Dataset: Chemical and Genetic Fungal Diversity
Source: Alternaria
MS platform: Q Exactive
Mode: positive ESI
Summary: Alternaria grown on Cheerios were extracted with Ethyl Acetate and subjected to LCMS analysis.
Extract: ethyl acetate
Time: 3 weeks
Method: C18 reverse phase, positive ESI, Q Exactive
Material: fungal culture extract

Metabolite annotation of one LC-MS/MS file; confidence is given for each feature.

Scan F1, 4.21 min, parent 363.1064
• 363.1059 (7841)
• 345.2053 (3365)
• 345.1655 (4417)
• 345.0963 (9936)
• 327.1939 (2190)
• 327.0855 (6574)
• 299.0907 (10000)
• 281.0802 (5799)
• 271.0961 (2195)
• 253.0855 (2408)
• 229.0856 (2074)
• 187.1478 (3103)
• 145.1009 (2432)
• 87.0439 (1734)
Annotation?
Level 4: C18H18O8 | [M+H]+.
Peak assignments: 363.1059 C18H19O8+ precursor; 345.0963 C18H17O7+ (H2O lost); 327.0855 C18H15O6+ (2 H2O lost); 299.0907 C17H15O5+ (CH2O2 + H2O lost); 281.0802 C17H13O4+ (CH6O4 lost); 271.0961 C16H15O4+ (C2H4O4 lost); 253.0855 C16H13O3+; 229.0856 C14H13O3+; 145.1009 C11H13+; 87.0439 C4H7O2+

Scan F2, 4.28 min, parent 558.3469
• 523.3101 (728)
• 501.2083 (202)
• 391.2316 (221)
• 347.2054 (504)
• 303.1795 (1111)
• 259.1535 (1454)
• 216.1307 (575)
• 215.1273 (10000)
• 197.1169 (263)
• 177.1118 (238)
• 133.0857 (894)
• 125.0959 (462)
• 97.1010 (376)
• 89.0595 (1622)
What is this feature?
C25H52NO12+; most likely C25H48O12 as [M+NH4]+. No structure assigned. (p = 1.00).
Structure candidates for C25H48O12 [M+NH4]+, most likely first: O=C(O)CCCCCCCC(=O)OCCOCCOCCOCCOCCOCCOCCOCCO (in silico), p=0.13; O=C(CCCCCCCC(=O)OCCOCCOCCOCCO)OCCOCCOCCOCCO (in silico), p=0.09; none of these, p=0.78
Peak assignments: 523.3101 C25H47O11+ (H2O + NH3 lost); 303.1795 C15H27O6+; 259.1535 C13H23O5+; 215.1273 C11H19O4+; 133.0857 C6H13O3+; 125.0959 C8H13O+; 89.0595 C4H9O2+

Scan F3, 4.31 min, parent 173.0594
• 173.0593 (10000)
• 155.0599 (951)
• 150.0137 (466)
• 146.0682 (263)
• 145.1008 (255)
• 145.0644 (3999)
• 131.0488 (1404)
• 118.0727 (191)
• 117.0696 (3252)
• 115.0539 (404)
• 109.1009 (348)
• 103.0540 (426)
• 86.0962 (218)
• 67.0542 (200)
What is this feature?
Ion formula C11H9O2+; adduct and structure open. (p = 1.00).
Peak assignments: 173.0593 C11H9O2+ precursor; 145.0644 C10H9O+ (CO lost); 131.0488 C9H7O+ (C2H2O lost); 117.0696 C9H9+ (C2O2 lost); 115.0539 C9H7+ (C2H2O2 lost); 103.0540 C8H7+ (C3H2O2 lost)

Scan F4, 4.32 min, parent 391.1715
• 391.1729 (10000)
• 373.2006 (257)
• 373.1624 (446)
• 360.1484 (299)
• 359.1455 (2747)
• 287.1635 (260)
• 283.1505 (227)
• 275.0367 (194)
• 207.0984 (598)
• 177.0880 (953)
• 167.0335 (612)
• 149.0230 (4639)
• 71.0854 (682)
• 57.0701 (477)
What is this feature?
C19H28NaO7+; most likely C19H28O7 as [M+Na]+. No structure assigned. (p = 0.91).
Peak assignments: 391.1729 C19H28NaO7+ precursor; 373.1624 C19H26NaO6+ (H2O lost); 359.1455 C18H24NaO6+ (CH4O lost); 287.1635 C18H23O3+; 283.1505 C13H24NaO5+; 207.0984 C10H16NaO3+; 177.0880 C9H14NaO2+; 167.0335 C8H7O4+; 149.0230 C8H5O3+; 71.0854 C5H11+; 57.0701 C4H9+

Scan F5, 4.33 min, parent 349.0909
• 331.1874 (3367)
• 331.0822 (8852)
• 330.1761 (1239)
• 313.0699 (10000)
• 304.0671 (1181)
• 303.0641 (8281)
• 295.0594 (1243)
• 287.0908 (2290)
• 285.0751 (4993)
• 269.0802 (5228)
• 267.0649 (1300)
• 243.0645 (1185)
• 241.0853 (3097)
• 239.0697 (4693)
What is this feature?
C17H17O8+; most likely C17H16O8 as [M+H]+. No structure assigned. (p = 0.97).
Peak assignments: 313.0699 C17H13O6+ (2 H2O lost); 295.0594 C17H11O5+ (3 H2O lost); 287.0908 C16H15O5+ (CH2O3 lost); 285.0751 C16H13O5+ (CH2O2 + H2O lost); 269.0802 C16H13O4+ (CH4O4 lost); 267.0649 C16H11O4+ (CH6O4 lost); 243.0645 C14H11O4+; 241.0853 C15H13O3+; 239.0697 C15H11O3+

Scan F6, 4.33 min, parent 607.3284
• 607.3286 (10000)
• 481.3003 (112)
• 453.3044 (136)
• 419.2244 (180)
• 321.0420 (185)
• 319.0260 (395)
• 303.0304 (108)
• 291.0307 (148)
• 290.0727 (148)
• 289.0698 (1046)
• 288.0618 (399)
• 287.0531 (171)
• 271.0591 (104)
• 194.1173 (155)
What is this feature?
C27H52NaO13+; most likely C27H52O13 as [M+Na]+. No structure assigned. This ion alone may not settle the call. (p = 0.92).
Peak assignments: 607.3286 C27H52NaO13+ precursor; 481.3003 C23H45O10+; 453.3044 C22H45O9+; 419.2244 C18H36NaO9+; 321.0420 C9H14NaO11+; 291.0307 C8H12NaO10+; 289.0698 C15H13O6+; 271.0591 C15H11O5+

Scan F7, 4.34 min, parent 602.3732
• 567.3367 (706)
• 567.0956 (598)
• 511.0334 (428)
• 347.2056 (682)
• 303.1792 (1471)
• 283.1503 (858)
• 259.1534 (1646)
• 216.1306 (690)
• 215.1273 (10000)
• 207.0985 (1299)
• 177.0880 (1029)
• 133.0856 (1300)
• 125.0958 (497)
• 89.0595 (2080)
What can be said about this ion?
C27H56NO13+; most likely C27H52O13 as [M+NH4]+. No structure assigned. (p = 0.95).
Structure candidates for C27H52O13 [M+NH4]+, most likely first: O=C(O)CCCCCCCC(=O)OCCOCCOCCOCCOCCOCCOCCOCCOCCO (in silico), p=0.15; O=C(CCCCCCCC(=O)OCCOCCOCCOCCOCCO)OCCOCCOCCOCCO (in silico), p=0.07; none of these, p=0.78
Peak assignments: 567.3367 C27H51O12+ (H2O + NH3 lost); 303.1792 C15H27O6+; 259.1534 C13H23O5+; 215.1273 C11H19O4+; 133.0856 C6H13O3+; 125.0958 C8H13O+; 89.0595 C4H9O2+

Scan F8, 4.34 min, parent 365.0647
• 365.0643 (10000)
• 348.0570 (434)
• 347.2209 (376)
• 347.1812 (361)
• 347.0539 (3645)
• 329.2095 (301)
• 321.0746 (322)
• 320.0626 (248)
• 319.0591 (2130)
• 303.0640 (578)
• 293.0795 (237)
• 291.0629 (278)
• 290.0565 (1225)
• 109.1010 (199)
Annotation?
C20H13O7+; most likely C20H12O7 as [M+H]+. No structure assigned. (p = 0.88).
Structure candidates for C20H12O7 [M+H]+, most likely first: Gallein, O=C1OC2(c3ccccc31)c1ccc(O)c(O)c1Oc1c2ccc(O)c1O, p=0.22; O=C1C=Cc2c3ccc(O)c4c3c(c3ccc(O)c1c23)C(O)C(C(=O)O)O4, p=0.14; O=C1OC2(c3ccc(O)cc31)c1cccc(O)c1Oc1c2ccc(O)c1O, p=0.08; O=C1OC2(c3ccccc31)c1c(O)cc(O)cc1Oc1cc(O)cc(O)c12, p=0.06; O=C1C=Cc2c3ccc(O)c4c3c(c3ccc(O)c1c23)CC(O)(C(=O)O)O4, p=0.06; none of these, p=0.44
Peak assignments: 365.0643 C20H13O7+ precursor; 347.0539 C20H11O6+ (H2O lost); 321.0746 C19H13O5+ (CO2 lost); 319.0591 C19H11O5+ (CH2O2 lost); 303.0640 C19H11O4+ (CH2O3 lost); 293.0795 C18H13O4+ (C2O3 lost); 290.0565 C18H10O4+•

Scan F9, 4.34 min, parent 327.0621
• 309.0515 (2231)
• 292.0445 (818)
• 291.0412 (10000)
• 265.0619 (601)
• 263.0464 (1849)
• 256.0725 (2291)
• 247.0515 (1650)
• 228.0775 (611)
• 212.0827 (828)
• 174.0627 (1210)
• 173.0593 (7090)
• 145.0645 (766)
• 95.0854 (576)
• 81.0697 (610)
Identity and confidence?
C15H16ClO6+; most likely C15H15ClO6 as [M+H]+. No structure assigned. (p = 0.95).
Peak assignments: 309.0515 C15H14ClO5+ (H2O lost); 291.0412 C15H12ClO4+ (2 H2O lost); 265.0619 C14H14ClO3+ (CH2O3 lost); 263.0464 C14H12ClO3+ (CH2O2 + H2O lost); 256.0725 C15H12O4+•; 247.0515 C14H12ClO2+ (CH4O4 lost); 173.0593 C11H9O2+; 145.0645 C10H9O+; 95.0854 C7H11+; 81.0697 C6H9+

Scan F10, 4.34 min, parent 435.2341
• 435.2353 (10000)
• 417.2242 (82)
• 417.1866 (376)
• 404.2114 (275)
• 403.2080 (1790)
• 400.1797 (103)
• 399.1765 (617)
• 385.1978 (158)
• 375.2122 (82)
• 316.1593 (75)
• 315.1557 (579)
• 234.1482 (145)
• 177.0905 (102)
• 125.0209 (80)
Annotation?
C22H36NaO7+; most likely C22H36O7 as [M+Na]+. No structure assigned. (p = 0.93).
Peak assignments: 435.2353 C22H36NaO7+ precursor; 417.2242 C22H34NaO6+ (H2O lost); 403.2080 C21H32NaO6+ (CH4O lost); 375.2122 C20H32NaO5+ (C2H4O2 lost); 315.1557 C17H24NaO4+; 177.0905 C11H13O2+; 125.0209 C4H6NaO3+

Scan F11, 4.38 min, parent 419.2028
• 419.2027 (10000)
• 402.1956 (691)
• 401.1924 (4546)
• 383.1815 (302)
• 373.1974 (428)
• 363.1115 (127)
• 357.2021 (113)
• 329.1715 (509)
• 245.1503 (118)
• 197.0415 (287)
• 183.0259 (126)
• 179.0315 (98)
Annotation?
C21H32NaO7+; most likely C21H32O7 as [M+Na]+. No structure assigned. (p = 0.91).
Peak assignments: 419.2027 C21H32NaO7+ precursor; 401.1924 C21H30NaO6+ (H2O lost); 373.1974 C20H30NaO5+ (CH2O2 lost); 329.1715 C18H26NaO4+ (C3H6O3 lost); 197.0415 C7H10NaO5+

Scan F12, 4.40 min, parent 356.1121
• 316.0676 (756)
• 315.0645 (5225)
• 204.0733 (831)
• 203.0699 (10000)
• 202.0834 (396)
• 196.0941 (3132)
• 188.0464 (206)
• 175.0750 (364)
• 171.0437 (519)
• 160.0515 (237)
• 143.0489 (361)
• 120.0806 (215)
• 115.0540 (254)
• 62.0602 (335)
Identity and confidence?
Ion formula C19H18NO6+; adduct and structure open. Likely class: Benzene and substituted derivatives. (p = 1.00).
Peak assignments: 203.0699 C12H11O3+; 171.0437 C11H7O2+
